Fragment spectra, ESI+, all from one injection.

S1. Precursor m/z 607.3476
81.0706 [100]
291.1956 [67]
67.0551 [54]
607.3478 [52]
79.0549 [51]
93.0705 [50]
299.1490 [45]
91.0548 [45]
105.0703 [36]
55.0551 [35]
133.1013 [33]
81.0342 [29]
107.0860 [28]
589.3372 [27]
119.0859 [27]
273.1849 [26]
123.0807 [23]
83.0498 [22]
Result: The ion is C33H51O10+. (p = 0.95). Energy setting: 27.5.
Peak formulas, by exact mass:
- 55.0551: C4H7+
- 67.0551: C5H7+
- 79.0549: C6H7+
- 81.0342: C5H5O+
- 81.0706: C6H9+
- 83.0498: C5H7O+
- 91.0548: C7H7+
- 93.0705: C7H9+
- 105.0703: C8H9+
- 107.0860: C8H11+
- 119.0859: C9H11+
- 123.0807: C8H11O+
- 133.1013: C10H13+
- 273.1849: C18H25O2+
- 291.1956: C18H27O3+
- 299.1490: C15H23O6+
- 589.3372: C33H49O9+ (H2O lost)
- 607.3478: precursor

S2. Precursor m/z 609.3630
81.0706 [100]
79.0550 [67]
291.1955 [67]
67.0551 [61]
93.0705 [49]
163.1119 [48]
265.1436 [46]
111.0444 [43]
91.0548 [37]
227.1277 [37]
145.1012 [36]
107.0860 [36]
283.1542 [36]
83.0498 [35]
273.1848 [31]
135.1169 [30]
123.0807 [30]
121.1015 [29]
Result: The ion is C33H53O10+. (p = 0.93). Energy setting: 27.5.
Peak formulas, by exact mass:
- 67.0551: C5H7+
- 79.0550: C6H7+
- 81.0706: C6H9+
- 83.0498: C5H7O+
- 91.0548: C7H7+
- 93.0705: C7H9+
- 107.0860: C8H11+
- 111.0444: C6H7O2+
- 121.1015: C9H13+
- 123.0807: C8H11O+
- 135.1169: C10H15+
- 145.1012: C11H13+
- 163.1119: C11H15O+
- 227.1277: C12H19O4+
- 265.1436: C15H21O4+
- 273.1848: C18H25O2+
- 283.1542: C15H23O5+
- 291.1955: C18H27O3+

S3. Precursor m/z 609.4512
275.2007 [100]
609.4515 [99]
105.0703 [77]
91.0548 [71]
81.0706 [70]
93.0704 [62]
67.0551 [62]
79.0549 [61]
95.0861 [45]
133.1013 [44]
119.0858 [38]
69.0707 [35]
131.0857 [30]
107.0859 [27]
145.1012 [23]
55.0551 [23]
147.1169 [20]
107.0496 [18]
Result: The ion is C39H61O5+. (p = 0.93). Energy setting: 27.5.
Peak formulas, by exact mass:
- 55.0551: C4H7+
- 67.0551: C5H7+
- 69.0707: C5H9+
- 79.0549: C6H7+
- 81.0706: C6H9+
- 91.0548: C7H7+
- 93.0704: C7H9+
- 95.0861: C7H11+
- 105.0703: C8H9+
- 107.0496: C7H7O+
- 107.0859: C8H11+
- 119.0858: C9H11+
- 131.0857: C10H11+
- 133.1013: C10H13+
- 145.1012: C11H13+
- 147.1169: C11H15+
- 275.2007: C18H27O2+
- 609.4515: precursor

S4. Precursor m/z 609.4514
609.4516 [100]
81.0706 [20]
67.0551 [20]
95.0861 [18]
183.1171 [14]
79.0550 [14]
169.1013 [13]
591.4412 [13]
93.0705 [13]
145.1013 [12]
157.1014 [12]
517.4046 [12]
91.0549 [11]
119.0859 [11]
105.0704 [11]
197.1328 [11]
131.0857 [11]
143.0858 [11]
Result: The ion is C39H61O5+. (p = 0.95). Energy setting: 27.5.
Peak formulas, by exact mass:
- 67.0551: C5H7+
- 79.0550: C6H7+
- 81.0706: C6H9+
- 91.0549: C7H7+
- 93.0705: C7H9+
- 95.0861: C7H11+
- 105.0704: C8H9+
- 119.0859: C9H11+
- 131.0857: C10H11+
- 143.0858: C11H11+
- 145.1013: C11H13+
- 157.1014: C12H13+
- 169.1013: C13H13+
- 183.1171: C14H15+
- 197.1328: C15H17+
- 517.4046: C36H53O2+ (C3H8O3 lost)
- 591.4412: C39H59O4+ (H2O lost)
- 609.4516: precursor

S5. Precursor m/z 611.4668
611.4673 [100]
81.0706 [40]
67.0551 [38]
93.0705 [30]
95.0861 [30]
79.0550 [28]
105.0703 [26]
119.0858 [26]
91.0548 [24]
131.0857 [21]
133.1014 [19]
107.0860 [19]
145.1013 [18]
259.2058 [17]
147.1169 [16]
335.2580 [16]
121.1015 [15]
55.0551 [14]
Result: The ion is C39H63O5+. (p = 0.99). Energy setting: 27.5.
Peak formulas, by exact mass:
- 55.0551: C4H7+
- 67.0551: C5H7+
- 79.0550: C6H7+
- 81.0706: C6H9+
- 91.0548: C7H7+
- 93.0705: C7H9+
- 95.0861: C7H11+
- 105.0703: C8H9+
- 107.0860: C8H11+
- 119.0858: C9H11+
- 121.1015: C9H13+
- 131.0857: C10H11+
- 133.1014: C10H13+
- 145.1013: C11H13+
- 147.1169: C11H15+
- 259.2058: C18H27O+
- 335.2580: C21H35O3+
- 611.4673: precursor

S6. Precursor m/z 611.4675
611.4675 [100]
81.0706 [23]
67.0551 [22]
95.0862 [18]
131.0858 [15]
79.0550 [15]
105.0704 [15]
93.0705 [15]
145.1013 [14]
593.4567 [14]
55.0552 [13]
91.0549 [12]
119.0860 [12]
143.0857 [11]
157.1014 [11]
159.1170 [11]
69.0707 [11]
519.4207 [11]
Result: The ion is C39H63O5+. (p = 0.99). Energy setting: 27.5.
Peak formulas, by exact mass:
- 55.0552: C4H7+
- 67.0551: C5H7+
- 69.0707: C5H9+
- 79.0550: C6H7+
- 81.0706: C6H9+
- 91.0549: C7H7+
- 93.0705: C7H9+
- 95.0862: C7H11+
- 105.0704: C8H9+
- 119.0860: C9H11+
- 131.0858: C10H11+
- 143.0857: C11H11+
- 145.1013: C11H13+
- 157.1014: C12H13+
- 159.1170: C12H15+
- 519.4207: C36H55O2+ (C3H8O3 lost)
- 593.4567: C39H61O4+ (H2O lost)
- 611.4675: precursor

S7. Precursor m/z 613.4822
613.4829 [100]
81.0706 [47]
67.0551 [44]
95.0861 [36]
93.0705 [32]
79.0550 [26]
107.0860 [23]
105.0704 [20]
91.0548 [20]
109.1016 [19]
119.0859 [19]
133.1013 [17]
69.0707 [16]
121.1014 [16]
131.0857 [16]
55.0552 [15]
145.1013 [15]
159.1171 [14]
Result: Likely formula C39H64O5 ([M+H]+, ion C39H65O5+). Likely class: Glycerolipids. (p = 0.98). Energy setting: 27.5.
Peak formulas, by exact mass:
- 55.0552: C4H7+
- 67.0551: C5H7+
- 69.0707: C5H9+
- 79.0550: C6H7+
- 81.0706: C6H9+
- 91.0548: C7H7+
- 93.0705: C7H9+
- 95.0861: C7H11+
- 105.0704: C8H9+
- 107.0860: C8H11+
- 109.1016: C8H13+
- 119.0859: C9H11+
- 121.1014: C9H13+
- 131.0857: C10H11+
- 133.1013: C10H13+
- 145.1013: C11H13+
- 159.1171: C12H15+
- 613.4829: precursor

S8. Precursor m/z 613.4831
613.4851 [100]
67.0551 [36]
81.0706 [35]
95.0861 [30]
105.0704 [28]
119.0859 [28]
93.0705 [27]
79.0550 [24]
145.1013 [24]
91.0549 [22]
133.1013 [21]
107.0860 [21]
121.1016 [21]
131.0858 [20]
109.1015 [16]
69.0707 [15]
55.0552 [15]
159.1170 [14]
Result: Likely formula C39H64O5 ([M+H]+, ion C39H65O5+). Likely class: Glycerolipids. (p = 0.96). Energy setting: 27.5.
Peak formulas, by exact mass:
- 55.0552: C4H7+
- 67.0551: C5H7+
- 69.0707: C5H9+
- 79.0550: C6H7+
- 81.0706: C6H9+
- 91.0549: C7H7+
- 93.0705: C7H9+
- 95.0861: C7H11+
- 105.0704: C8H9+
- 107.0860: C8H11+
- 109.1015: C8H13+
- 119.0859: C9H11+
- 121.1016: C9H13+
- 131.0858: C10H11+
- 133.1013: C10H13+
- 145.1013: C11H13+
- 159.1170: C12H15+
- 613.4851: precursor

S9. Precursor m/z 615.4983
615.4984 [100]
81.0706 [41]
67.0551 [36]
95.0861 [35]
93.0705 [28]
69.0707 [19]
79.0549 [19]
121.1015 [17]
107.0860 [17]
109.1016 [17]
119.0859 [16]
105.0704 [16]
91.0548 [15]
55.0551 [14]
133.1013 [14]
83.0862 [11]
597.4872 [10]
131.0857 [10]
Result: Likely formula C39H66O5 ([M+H]+, ion C39H67O5+). Likely class: Glycerolipids. (p = 0.96). Energy setting: 27.5.
Peak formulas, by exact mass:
- 55.0551: C4H7+
- 67.0551: C5H7+
- 69.0707: C5H9+
- 79.0549: C6H7+
- 81.0706: C6H9+
- 83.0862: C6H11+
- 91.0548: C7H7+
- 93.0705: C7H9+
- 95.0861: C7H11+
- 105.0704: C8H9+
- 107.0860: C8H11+
- 109.1016: C8H13+
- 119.0859: C9H11+
- 121.1015: C9H13+
- 131.0857: C10H11+
- 133.1013: C10H13+
- 597.4872: C39H65O4+ (H2O lost)
- 615.4984: precursor

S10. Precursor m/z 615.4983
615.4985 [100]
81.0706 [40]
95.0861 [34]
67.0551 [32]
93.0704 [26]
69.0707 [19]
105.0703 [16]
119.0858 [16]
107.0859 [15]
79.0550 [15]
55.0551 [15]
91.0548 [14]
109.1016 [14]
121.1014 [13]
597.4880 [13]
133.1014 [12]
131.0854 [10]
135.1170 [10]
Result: Likely formula C39H66O5 ([M+H]+, ion C39H67O5+). Likely class: Glycerolipids. (p = 0.96). Energy setting: 27.5.
Peak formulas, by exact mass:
- 55.0551: C4H7+
- 67.0551: C5H7+
- 69.0707: C5H9+
- 79.0550: C6H7+
- 81.0706: C6H9+
- 91.0548: C7H7+
- 93.0704: C7H9+
- 95.0861: C7H11+
- 105.0703: C8H9+
- 107.0859: C8H11+
- 109.1016: C8H13+
- 119.0858: C9H11+
- 121.1014: C9H13+
- 131.0854: C10H11+
- 133.1014: C10H13+
- 135.1170: C10H15+
- 597.4880: C39H65O4+ (H2O lost)
- 615.4985: precursor

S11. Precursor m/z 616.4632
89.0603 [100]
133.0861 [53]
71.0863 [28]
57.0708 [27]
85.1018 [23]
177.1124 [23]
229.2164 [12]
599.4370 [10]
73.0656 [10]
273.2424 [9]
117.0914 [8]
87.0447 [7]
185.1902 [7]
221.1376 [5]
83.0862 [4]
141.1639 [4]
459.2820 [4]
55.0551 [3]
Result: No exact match. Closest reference: Polidocanol, CCCCCCCCCCCCOCCOCCOCCOCCOCCOCCOCCOCCOCCO ([M+NH4]+ 600.4681), shifted by +15.9949 (+O). That gives C30H62O11 ([M+NH4]+). Suggests an extra oxygen (hydroxylated or oxidized form). The scaffold is a hypothesis. Energy setting: 27.5.
Peak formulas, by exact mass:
- 55.0551: C4H7+
- 57.0708: C4H9+
- 71.0863: C5H11+
- 73.0656: C4H9O+
- 83.0862: C6H11+
- 85.1018: C6H13+
- 87.0447: C4H7O2+
- 89.0603: C4H9O2+
- 117.0914: C6H13O2+
- 133.0861: C6H13O3+
- 177.1124: C8H17O4+
- 185.1902: C12H25O+
- 229.2164: C14H29O2+
- 273.2424: C16H33O3+
- 599.4370: C30H63O11+ (NH3 lost)

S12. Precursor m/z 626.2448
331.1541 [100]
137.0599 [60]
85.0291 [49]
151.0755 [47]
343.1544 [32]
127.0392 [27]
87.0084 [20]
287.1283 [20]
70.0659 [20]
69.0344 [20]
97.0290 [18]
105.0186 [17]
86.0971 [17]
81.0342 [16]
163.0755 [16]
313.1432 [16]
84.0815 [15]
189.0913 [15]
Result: Likely formula C29H36O14 ([M+NH4]+, ion C29H40NO14+). (p = 0.97). Energy setting: 27.5.
Possible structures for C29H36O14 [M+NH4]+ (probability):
- COc1cc(C2Oc3c(OC)cc(CCCO)cc3C2COC2OC(COC(=O)CC(=O)O)C(O)C(O)C2O)ccc1O (in silico), p=18%
- other, p=82%
Peak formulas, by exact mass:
- 69.0344: C4H5O+
- 81.0342: C5H5O+
- 85.0291: C4H5O2+
- 87.0084: C3H3O3+
- 97.0290: C5H5O2+
- 105.0186: C3H5O4+
- 127.0392: C6H7O3+
- 137.0599: C8H9O2+
- 151.0755: C9H11O2+
- 163.0755: C10H11O2+
- 189.0913: C12H13O2+
- 287.1283: C17H19O4+
- 313.1432: C19H21O4+
- 331.1541: C19H23O5+
- 343.1544: C20H23O5+

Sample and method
Source given for the study: Begonia cucullata
Instrument: Q Exactive
Data set: Reference metabolome of Begonia cucullata, several tissues, redundant spectra removed
